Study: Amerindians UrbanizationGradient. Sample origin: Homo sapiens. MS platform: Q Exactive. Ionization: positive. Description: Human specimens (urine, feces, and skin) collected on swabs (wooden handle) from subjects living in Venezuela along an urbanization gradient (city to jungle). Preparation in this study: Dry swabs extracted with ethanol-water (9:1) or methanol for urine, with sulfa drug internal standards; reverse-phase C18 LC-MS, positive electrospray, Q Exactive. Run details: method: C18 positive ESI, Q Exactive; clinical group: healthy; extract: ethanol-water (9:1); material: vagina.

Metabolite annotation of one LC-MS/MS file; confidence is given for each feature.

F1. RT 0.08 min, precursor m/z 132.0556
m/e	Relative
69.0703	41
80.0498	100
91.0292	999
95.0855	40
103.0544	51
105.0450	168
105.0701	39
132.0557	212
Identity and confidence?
The ion is C7H6N3+. Estimated probability 1.00.
Annotated peaks: 132.0557 C7H6N3+ (precursor) | 105.0450 C6H5N2+ loss of HCN | 91.0292 C5H3N2+ loss of C2H3N

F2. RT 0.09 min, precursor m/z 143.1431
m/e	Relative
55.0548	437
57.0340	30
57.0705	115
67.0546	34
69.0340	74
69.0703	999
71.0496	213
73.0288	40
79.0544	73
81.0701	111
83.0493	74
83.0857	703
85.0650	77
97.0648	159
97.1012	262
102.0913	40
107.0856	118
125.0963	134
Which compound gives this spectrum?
C9H19O+; most likely C9H18O as [M+H]+. No structure assigned. Estimated probability 0.97.
Annotated peaks: 97.1012 C7H13+ loss of C2H6O | 85.0650 C5H9O+ loss of C4H10 | 83.0857 C6H11+ loss of C3H8O | 81.0701 C6H9+ loss of C3H10O | 71.0496 C4H7O+ loss of C5H12 | 69.0703 C5H9+ loss of C4H10O | 57.0705 C4H9+ loss of C5H10O | 55.0548 C4H7+ loss of C5H12O

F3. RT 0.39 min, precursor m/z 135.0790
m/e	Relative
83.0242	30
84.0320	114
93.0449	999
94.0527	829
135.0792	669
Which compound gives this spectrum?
No annotation.

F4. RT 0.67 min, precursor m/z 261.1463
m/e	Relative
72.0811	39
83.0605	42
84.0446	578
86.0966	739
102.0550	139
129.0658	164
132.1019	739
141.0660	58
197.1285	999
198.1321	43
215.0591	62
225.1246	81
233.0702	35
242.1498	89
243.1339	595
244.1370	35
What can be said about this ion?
C11H21N2O5+; most likely C11H20N2O5 as [M+H]+. No structure assigned. Class: Carboxylic acids and derivatives. Estimated probability 0.99.
Annotated peaks: 243.1339 C11H19N2O4+ loss of H2O | 225.1246 C11H17N2O3+ loss of 2 H2O | 197.1285 C10H17N2O2+ loss of CH2O2 + H2O | 141.0660 C6H9N2O2+ | 132.1019 C6H14NO2+ | 129.0658 C5H9N2O2+ | 102.0550 C4H8NO2+ | 86.0966 C5H12N+ | 84.0446 C4H6NO+ | 83.0605 C4H7N2+
Ranked candidates for C11H20N2O5 [M+H]+: glutamylisoleucine, CCC(C)C(NC(=O)C(N)CCC(=O)O)C(=O)O, p=43% | Glu-Leu, CC(C)CC(NC(=O)C(N)CCC(=O)O)C(=O)O, p=3% | gamma-Glu-Ile, CCC(C)C(NC(=O)CCC(N)C(=O)O)C(=O)O, p=3% | something else, p=51%

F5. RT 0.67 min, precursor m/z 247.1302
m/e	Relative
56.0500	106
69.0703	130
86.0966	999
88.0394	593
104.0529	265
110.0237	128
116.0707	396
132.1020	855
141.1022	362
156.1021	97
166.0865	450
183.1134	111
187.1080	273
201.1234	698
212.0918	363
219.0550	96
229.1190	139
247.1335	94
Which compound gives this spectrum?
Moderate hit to aspartylleucine, O=C(O)C(CC(C)C)NC(=O)C(N)CC(=O)O; C10H18N2O5 as [M+H]+. The formula is firmer than the structure.
Annotated peaks: 229.1190 C10H17N2O4+ loss of H2O | 212.0918 C10H14NO4+ loss of H2O + NH3 | 201.1234 C9H17N2O3+ loss of CH2O2 | 187.1080 C8H15N2O3+ loss of C2H4O2 | 183.1134 C9H15N2O2+ loss of CH2O2 + H2O | 166.0865 C9H12NO2+ loss of CH7NO3 | 156.1021 C8H14NO2+ loss of C2H5NO3 | 141.1022 C7H13N2O+ | 132.1020 C6H14NO2+ | 116.0707 C5H10NO2+ | 110.0237 C5H4NO2+ | 88.0394 C3H6NO2+ | 86.0966 C5H12N+ | 69.0703 C5H9+ | 56.0500 C3H6N+

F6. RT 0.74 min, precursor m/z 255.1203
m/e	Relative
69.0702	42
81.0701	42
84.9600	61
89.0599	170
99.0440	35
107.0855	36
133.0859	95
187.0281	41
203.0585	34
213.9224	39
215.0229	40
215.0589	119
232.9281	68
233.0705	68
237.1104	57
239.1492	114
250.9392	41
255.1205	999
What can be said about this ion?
C11H20NaO5+; most likely C11H20O5 as [M+Na]+. No structure assigned. Estimated probability 0.93.
Annotated peaks: 255.1205 C11H20NaO5+ (precursor) | 237.1104 C11H18NaO4+ loss of H2O | 107.0855 C8H11+ | 99.0440 C5H7O2+ | 89.0599 C4H9O2+ | 81.0701 C6H9+ | 69.0702 C5H9+

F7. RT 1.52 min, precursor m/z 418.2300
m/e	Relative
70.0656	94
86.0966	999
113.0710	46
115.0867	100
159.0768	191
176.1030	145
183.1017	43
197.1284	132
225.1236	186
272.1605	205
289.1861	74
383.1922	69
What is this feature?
C17H32N5O7+; most likely C17H31N5O7 as [M+H]+. No structure assigned. Estimated probability 0.98.
Annotated peaks: 383.1922 C17H27N4O6+ loss of H2O + NH3 | 289.1861 C12H25N4O4+ | 272.1605 C12H22N3O4+ | 225.1236 C11H17N2O3+ | 197.1284 C10H17N2O2+ | 183.1017 C10H15O3+ | 176.1030 C6H14N3O3+ | 159.0768 C6H11N2O3+ | 115.0867 C5H11N2O+ | 113.0710 C5H9N2O+ | 86.0966 C5H12N+ | 70.0656 C4H8N+

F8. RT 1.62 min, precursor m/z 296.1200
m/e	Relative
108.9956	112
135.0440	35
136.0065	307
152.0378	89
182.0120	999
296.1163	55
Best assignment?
No confident match or formula.

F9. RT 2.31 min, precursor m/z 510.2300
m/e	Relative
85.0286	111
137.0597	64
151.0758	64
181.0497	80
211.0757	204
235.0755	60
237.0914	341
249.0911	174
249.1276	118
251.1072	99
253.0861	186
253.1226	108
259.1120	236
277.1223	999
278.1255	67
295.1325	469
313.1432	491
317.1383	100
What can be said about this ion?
C25H36NO10+; most likely C25H32O10 as [M+NH4]+. No structure assigned. Estimated probability 0.99.
Annotated peaks: 317.1383 C18H21O5+ | 313.1432 C19H21O4+ | 277.1223 C19H17O2+ | 259.1120 C19H15O+ | 253.1226 C17H17O2+ | 253.0861 C16H13O3+ | 251.1072 C17H15O2+ | 249.1276 C18H17O+ | 249.0911 C17H13O2+ | 237.0914 C16H13O2+ | 235.0755 C16H11O2+ | 211.0757 C14H11O2+ | 181.0497 C9H9O4+ | 151.0758 C9H11O2+ | 137.0597 C8H9O2+ | 85.0286 C4H5O2+

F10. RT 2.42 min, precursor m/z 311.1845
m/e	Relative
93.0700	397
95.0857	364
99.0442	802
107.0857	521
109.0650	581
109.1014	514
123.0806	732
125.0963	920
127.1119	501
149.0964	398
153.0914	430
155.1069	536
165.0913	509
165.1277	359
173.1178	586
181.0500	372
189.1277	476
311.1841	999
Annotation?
Best ion formula, uncertain: C17H27O5+. Estimated probability 0.87.
Annotated peaks: 311.1841 C17H27O5+ (precursor) | 189.1277 C13H17O+ | 181.0500 C9H9O4+ | 173.1178 C9H17O3+ | 165.1277 C11H17O+ | 165.0913 C10H13O2+ | 155.1069 C9H15O2+ | 153.0914 C9H13O2+ | 149.0964 C10H13O+ | 127.1119 C8H15O+ | 109.1014 C8H13+ | 109.0650 C7H9O+ | 107.0857 C8H11+ | 99.0442 C5H7O2+ | 95.0857 C7H11+ | 93.0700 C7H9+

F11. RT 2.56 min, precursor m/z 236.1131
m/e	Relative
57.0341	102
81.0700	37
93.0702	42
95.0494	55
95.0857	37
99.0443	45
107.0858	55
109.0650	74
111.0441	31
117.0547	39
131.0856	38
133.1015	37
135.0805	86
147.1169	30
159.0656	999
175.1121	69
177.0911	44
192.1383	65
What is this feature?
The ion is C9H18NO6+. Estimated probability 0.98.
Annotated peaks: 159.0656 C7H11O4+ loss of C2H7NO2 | 109.0650 C7H9O+ | 107.0858 C8H11+ | 99.0443 C5H7O2+ | 95.0494 C6H7O+ | 93.0702 C7H9+ | 57.0341 C3H5O+
Ranked candidates for C9H14O6 [M+NH4]+: triacetin, CC(=O)OCC(COC(C)=O)OC(C)=O, p=30% | something else, p=70%

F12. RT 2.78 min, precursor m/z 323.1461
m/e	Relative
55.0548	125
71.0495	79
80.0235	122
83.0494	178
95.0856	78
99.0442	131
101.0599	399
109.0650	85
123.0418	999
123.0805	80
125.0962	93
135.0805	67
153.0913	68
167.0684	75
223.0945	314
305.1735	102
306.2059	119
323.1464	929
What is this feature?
C15H24NaO6+; most likely C15H24O6 as [M+Na]+. No structure assigned. Estimated probability 0.91.
Annotated peaks: 323.1464 C15H24NaO6+ (precursor) | 223.0945 C10H16NaO4+ | 167.0684 C7H12NaO3+ | 153.0913 C9H13O2+ | 123.0418 C5H8NaO2+ | 109.0650 C7H9O+ | 101.0599 C5H9O2+ | 99.0442 C5H7O2+ | 95.0856 C7H11+ | 83.0494 C5H7O+ | 71.0495 C4H7O+ | 55.0548 C4H7+

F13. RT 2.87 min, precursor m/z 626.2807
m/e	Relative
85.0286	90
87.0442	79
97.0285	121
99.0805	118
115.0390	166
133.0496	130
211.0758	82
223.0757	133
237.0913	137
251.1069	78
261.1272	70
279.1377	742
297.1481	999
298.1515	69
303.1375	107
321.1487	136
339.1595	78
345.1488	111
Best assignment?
C30H44NO13+; most likely C30H40O13 as [M+NH4]+. No structure assigned. Class: Lignan glycosides. Estimated probability 0.99.
Annotated peaks: 339.1595 C21H23O4+ | 321.1487 C21H21O3+ | 303.1375 C21H19O2+ | 297.1481 C19H21O3+ | 279.1377 C19H19O2+ | 261.1272 C19H17O+ | 251.1069 C17H15O2+ | 237.0913 C16H13O2+ | 223.0757 C15H11O2+ | 211.0758 C14H11O2+ | 133.0496 C5H9O4+ | 115.0390 C5H7O3+ | 99.0805 C6H11O+ | 97.0285 C5H5O2+ | 87.0442 C4H7O2+ | 85.0286 C4H5O2+

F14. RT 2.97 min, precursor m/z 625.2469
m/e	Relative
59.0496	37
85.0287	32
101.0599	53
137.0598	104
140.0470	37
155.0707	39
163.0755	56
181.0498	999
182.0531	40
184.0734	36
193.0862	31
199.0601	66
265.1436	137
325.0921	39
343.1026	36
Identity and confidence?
C30H41O14+; most likely C30H40O14 as [M+H]+. No structure assigned. Estimated probability 0.96.
Annotated peaks: 265.1436 C15H21O4+ | 199.0601 C9H11O5+ | 181.0498 C9H9O4+ | 163.0755 C10H11O2+ | 137.0598 C8H9O2+ | 101.0599 C5H9O2+
Ranked candidates for C30H40O14 [M+H]+: COc1cc(C(=O)OCC2OC(OC3CC4(C)COC(C)(C3)C4(O)C=CC(C)=CC(=O)O)C(O)C(O)C2O)cc(OC)c1O, p=22% | something else, p=78%

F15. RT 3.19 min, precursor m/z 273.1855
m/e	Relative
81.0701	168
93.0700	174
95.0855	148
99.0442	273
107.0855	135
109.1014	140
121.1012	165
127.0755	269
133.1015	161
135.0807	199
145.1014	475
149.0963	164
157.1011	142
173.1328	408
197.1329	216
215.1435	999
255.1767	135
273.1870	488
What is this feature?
The ion is C18H25O2+. This ion alone may not settle the call. Estimated probability 0.92.
Annotated peaks: 273.1870 C18H25O2+ (precursor) | 215.1435 C15H19O+ loss of C3H6O | 197.1329 C15H17+ loss of C3H8O2 | 173.1328 C13H17+ | 157.1011 C12H13+ | 149.0963 C10H13O+ | 145.1014 C11H13+ | 127.0755 C7H11O2+ | 109.1014 C8H13+ | 107.0855 C8H11+ | 99.0442 C5H7O2+ | 95.0855 C7H11+ | 93.0700 C7H9+ | 81.0701 C6H9+

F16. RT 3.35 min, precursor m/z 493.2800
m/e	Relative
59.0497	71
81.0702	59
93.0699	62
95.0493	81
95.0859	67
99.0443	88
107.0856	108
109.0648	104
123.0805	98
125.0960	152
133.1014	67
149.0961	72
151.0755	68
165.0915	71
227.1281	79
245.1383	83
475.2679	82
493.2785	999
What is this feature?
Best ion formula, uncertain: C27H41O8+. This ion alone may not settle the call. Estimated probability 0.87.
Annotated peaks: 493.2785 C27H41O8+ (precursor) | 475.2679 C27H39O7+ loss of H2O | 245.1383 C12H21O5+ | 227.1281 C12H19O4+ | 165.0915 C10H13O2+ | 151.0755 C9H11O2+ | 149.0961 C10H13O+ | 109.0648 C7H9O+ | 107.0856 C8H11+ | 99.0443 C5H7O2+ | 95.0859 C7H11+ | 95.0493 C6H7O+ | 93.0699 C7H9+ | 81.0702 C6H9+ | 59.0497 C3H7O+

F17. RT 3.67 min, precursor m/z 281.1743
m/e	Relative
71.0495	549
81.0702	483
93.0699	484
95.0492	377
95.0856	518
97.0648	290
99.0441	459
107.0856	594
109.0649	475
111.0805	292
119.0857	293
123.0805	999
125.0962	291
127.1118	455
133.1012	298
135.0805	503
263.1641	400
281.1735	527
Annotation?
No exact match. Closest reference: Jasmonic acid, CCC=CCC1C(=O)CCC1CC(=O)O ([M+H]+ 211.1329), shifted by +70.0419 (+C4H6O). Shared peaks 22, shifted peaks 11. Likely C16H24O4, observed as [M+H]+. The scaffold is a hypothesis.
Annotated peaks: 281.1735 C16H25O4+ (precursor) | 127.1118 C8H15O+ | 119.0857 C9H11+ | 111.0805 C7H11O+ | 109.0649 C7H9O+ | 107.0856 C8H11+ | 99.0441 C5H7O2+ | 97.0648 C6H9O+ | 95.0856 C7H11+ | 95.0492 C6H7O+ | 93.0699 C7H9+ | 81.0702 C6H9+ | 71.0495 C4H7O+

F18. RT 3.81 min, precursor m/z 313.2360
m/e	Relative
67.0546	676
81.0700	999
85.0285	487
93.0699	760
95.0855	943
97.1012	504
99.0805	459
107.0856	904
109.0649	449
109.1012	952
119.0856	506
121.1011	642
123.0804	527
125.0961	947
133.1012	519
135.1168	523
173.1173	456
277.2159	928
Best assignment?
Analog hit: FA 18:3;O | [M+H]+ | delta +18.0106 | +H2O. 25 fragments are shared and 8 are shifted. That gives C18H33O4+. The link is tentative.
Annotated peaks: 277.2159 C18H29O2+ loss of 2 H2O | 135.1168 C10H15+ | 119.0856 C9H11+ | 109.1012 C8H13+ | 109.0649 C7H9O+ | 107.0856 C8H11+ | 99.0805 C6H11O+ | 97.1012 C7H13+ | 95.0855 C7H11+ | 93.0699 C7H9+ | 81.0700 C6H9+ | 67.0546 C5H7+

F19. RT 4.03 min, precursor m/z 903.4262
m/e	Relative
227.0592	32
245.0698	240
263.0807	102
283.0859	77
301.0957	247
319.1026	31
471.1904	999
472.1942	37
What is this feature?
Not annotated.

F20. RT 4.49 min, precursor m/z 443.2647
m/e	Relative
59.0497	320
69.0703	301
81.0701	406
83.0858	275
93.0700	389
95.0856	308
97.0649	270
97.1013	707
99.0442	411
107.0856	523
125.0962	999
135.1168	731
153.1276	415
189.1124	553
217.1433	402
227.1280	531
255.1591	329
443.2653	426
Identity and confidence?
The ion is C23H39O8+. Estimated probability 0.93.
Annotated peaks: 443.2653 C23H39O8+ (precursor) | 255.1591 C14H23O4+ | 227.1280 C12H19O4+ | 217.1433 C11H21O4+ | 189.1124 C9H17O4+ | 153.1276 C10H17O+ | 135.1168 C10H15+ | 107.0856 C8H11+ | 99.0442 C5H7O2+ | 97.1013 C7H13+ | 97.0649 C6H9O+ | 95.0856 C7H11+ | 93.0700 C7H9+ | 83.0858 C6H11+ | 81.0701 C6H9+ | 69.0703 C5H9+ | 59.0497 C3H7O+

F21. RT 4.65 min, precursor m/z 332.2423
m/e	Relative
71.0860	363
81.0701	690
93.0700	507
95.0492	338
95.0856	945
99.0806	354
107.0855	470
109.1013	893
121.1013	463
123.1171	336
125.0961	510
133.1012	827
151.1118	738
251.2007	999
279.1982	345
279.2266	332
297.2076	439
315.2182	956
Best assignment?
C17H34NO5+; most likely C17H30O5 as [M+NH4]+. No structure assigned. Estimated probability 0.96.
Annotated peaks: 315.2182 C17H31O5+ loss of NH3 | 297.2076 C17H29O4+ loss of H2O + NH3 | 251.2007 C16H27O2+ loss of CH7NO3 | 151.1118 C10H15O+ | 123.1171 C9H15+ | 109.1013 C8H13+ | 107.0855 C8H11+ | 99.0806 C6H11O+ | 95.0856 C7H11+ | 95.0492 C6H7O+ | 93.0700 C7H9+ | 81.0701 C6H9+ | 71.0860 C5H11+

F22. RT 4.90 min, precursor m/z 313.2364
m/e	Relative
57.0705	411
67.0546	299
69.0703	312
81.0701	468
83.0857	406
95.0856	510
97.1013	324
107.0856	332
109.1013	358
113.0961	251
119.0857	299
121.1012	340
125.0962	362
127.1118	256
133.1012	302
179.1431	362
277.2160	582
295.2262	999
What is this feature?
Level 3: related to FA 18:2, with +O2 (+31.9898 Da). 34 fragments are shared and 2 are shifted. Likely C18H32O4, observed as [M+H]+. Probably two more oxygens; the site is not known. The link is tentative.
Annotated peaks: 295.2262 C18H31O3+ loss of H2O | 277.2160 C18H29O2+ loss of 2 H2O | 179.1431 C12H19O+ | 119.0857 C9H11+ | 109.1013 C8H13+ | 107.0856 C8H11+ | 97.1013 C7H13+ | 95.0856 C7H11+ | 83.0857 C6H11+ | 81.0701 C6H9+ | 69.0703 C5H9+ | 67.0546 C5H7+ | 57.0705 C4H9+

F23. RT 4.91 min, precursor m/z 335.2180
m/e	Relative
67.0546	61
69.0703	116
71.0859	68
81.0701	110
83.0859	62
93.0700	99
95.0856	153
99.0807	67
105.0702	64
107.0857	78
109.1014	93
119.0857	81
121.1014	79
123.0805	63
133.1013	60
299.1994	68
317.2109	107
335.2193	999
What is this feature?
The ion is C18H32NaO4+. This ion alone may not settle the call. Estimated probability 0.93.
Annotated peaks: 335.2193 C18H32NaO4+ (precursor) | 119.0857 C9H11+ | 109.1014 C8H13+ | 107.0857 C8H11+ | 105.0702 C8H9+ | 99.0807 C6H11O+ | 95.0856 C7H11+ | 93.0700 C7H9+ | 83.0859 C6H11+ | 81.0701 C6H9+ | 71.0859 C5H11+ | 69.0703 C5H9+ | 67.0546 C5H7+

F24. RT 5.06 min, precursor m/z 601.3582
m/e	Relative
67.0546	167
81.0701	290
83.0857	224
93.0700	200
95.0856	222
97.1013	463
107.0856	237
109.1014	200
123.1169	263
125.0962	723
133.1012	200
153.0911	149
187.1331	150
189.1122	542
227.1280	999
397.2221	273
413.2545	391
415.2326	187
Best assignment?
The ion is C31H53O11+. This ion alone may not settle the call. Estimated probability 0.91.
Annotated peaks: 415.2326 C21H35O8+ | 413.2545 C22H37O7+ | 397.2221 C21H33O7+ | 227.1280 C12H19O4+ | 189.1122 C9H17O4+ | 187.1331 C10H19O3+ | 153.0911 C9H13O2+ | 123.1169 C9H15+ | 109.1014 C8H13+ | 107.0856 C8H11+ | 97.1013 C7H13+ | 95.0856 C7H11+ | 93.0700 C7H9+ | 83.0857 C6H11+ | 81.0701 C6H9+ | 67.0546 C5H7+

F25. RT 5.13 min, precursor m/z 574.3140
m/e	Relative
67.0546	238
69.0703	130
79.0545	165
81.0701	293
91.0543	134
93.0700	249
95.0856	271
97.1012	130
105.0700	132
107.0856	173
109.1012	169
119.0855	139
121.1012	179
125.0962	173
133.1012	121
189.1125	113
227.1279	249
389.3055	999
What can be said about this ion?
The ion is C28H49NO9P+. Estimated probability 0.99.
Annotated peaks: 389.3055 C25H41O3+ | 227.1279 C12H19O4+ | 189.1125 C9H17O4+ | 119.0855 C9H11+ | 109.1012 C8H13+ | 107.0856 C8H11+ | 105.0700 C8H9+ | 97.1012 C7H13+ | 95.0856 C7H11+ | 93.0700 C7H9+ | 91.0543 C7H7+ | 81.0701 C6H9+ | 79.0545 C6H7+ | 69.0703 C5H9+ | 67.0546 C5H7+

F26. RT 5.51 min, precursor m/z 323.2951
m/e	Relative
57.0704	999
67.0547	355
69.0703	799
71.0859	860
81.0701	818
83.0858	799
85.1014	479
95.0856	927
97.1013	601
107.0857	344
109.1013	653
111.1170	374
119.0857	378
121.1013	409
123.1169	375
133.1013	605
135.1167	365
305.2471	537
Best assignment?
The ion is C21H39O2+. Estimated probability 1.00.
Annotated peaks: 135.1167 C10H15+ | 123.1169 C9H15+ | 119.0857 C9H11+ | 111.1170 C8H15+ | 109.1013 C8H13+ | 107.0857 C8H11+ | 97.1013 C7H13+ | 95.0856 C7H11+ | 85.1014 C6H13+ | 83.0858 C6H11+ | 81.0701 C6H9+ | 71.0859 C5H11+ | 69.0703 C5H9+ | 67.0547 C5H7+ | 57.0704 C4H9+

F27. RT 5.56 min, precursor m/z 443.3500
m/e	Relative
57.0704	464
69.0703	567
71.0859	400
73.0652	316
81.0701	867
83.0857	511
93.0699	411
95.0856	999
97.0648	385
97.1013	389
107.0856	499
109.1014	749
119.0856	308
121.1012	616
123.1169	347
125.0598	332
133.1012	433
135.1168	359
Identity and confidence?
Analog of 11-oxo-alpha-amyrin (CC1CCC2(C)CCC3(C)C(=CC(=O)C4C5(C)CCC(O)C(C)(C)C5CCC43C)C2C1C); mass difference +1.9793, +O -CH2. (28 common, 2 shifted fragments) Formula C29H46O3, [M+H]+. The scaffold is a hypothesis.
Annotated peaks: 135.1168 C10H15+ | 125.0598 C7H9O2+ | 123.1169 C9H15+ | 119.0856 C9H11+ | 109.1014 C8H13+ | 107.0856 C8H11+ | 97.0648 C6H9O+ | 95.0856 C7H11+ | 93.0699 C7H9+ | 83.0857 C6H11+ | 81.0701 C6H9+ | 69.0703 C5H9+ | 57.0704 C4H9+

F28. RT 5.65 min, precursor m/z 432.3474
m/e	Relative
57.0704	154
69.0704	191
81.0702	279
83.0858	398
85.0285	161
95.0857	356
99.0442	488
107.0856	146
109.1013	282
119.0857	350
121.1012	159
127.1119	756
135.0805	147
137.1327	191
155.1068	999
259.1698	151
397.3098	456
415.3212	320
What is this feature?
Best ion formula, uncertain: C27H46NO3+. This ion alone may not settle the call. Estimated probability 0.69.
Annotated peaks: 415.3212 C27H43O3+ loss of NH3 | 397.3098 C27H41O2+ loss of H2O + NH3 | 259.1698 C17H23O2+ | 155.1068 C9H15O2+ | 137.1327 C10H17+ | 127.1119 C8H15O+ | 119.0857 C9H11+ | 109.1013 C8H13+ | 107.0856 C8H11+ | 99.0442 C5H7O2+ | 95.0857 C7H11+ | 85.0285 C4H5O2+ | 83.0858 C6H11+ | 81.0702 C6H9+ | 69.0704 C5H9+ | 57.0704 C4H9+

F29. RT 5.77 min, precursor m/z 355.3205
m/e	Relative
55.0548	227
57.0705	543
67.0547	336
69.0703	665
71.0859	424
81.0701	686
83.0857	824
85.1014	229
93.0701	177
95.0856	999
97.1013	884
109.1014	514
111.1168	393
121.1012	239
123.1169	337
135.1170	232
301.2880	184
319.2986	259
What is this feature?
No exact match. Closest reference: FA 22:1 ([M+H]+ 339.3258), shifted by +15.9949 (+O). (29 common, 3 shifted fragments) So [M+H]+ of C22H42O3. Most simply an extra oxygen (hydroxylated or oxidized form), position undetermined.
Annotated peaks: 319.2986 C22H39O+ loss of 2 H2O | 135.1170 C10H15+ | 123.1169 C9H15+ | 111.1168 C8H15+ | 109.1014 C8H13+ | 97.1013 C7H13+ | 95.0856 C7H11+ | 93.0701 C7H9+ | 85.1014 C6H13+ | 83.0857 C6H11+ | 81.0701 C6H9+ | 71.0859 C5H11+ | 69.0703 C5H9+ | 67.0547 C5H7+ | 57.0705 C4H9+ | 55.0548 C4H7+
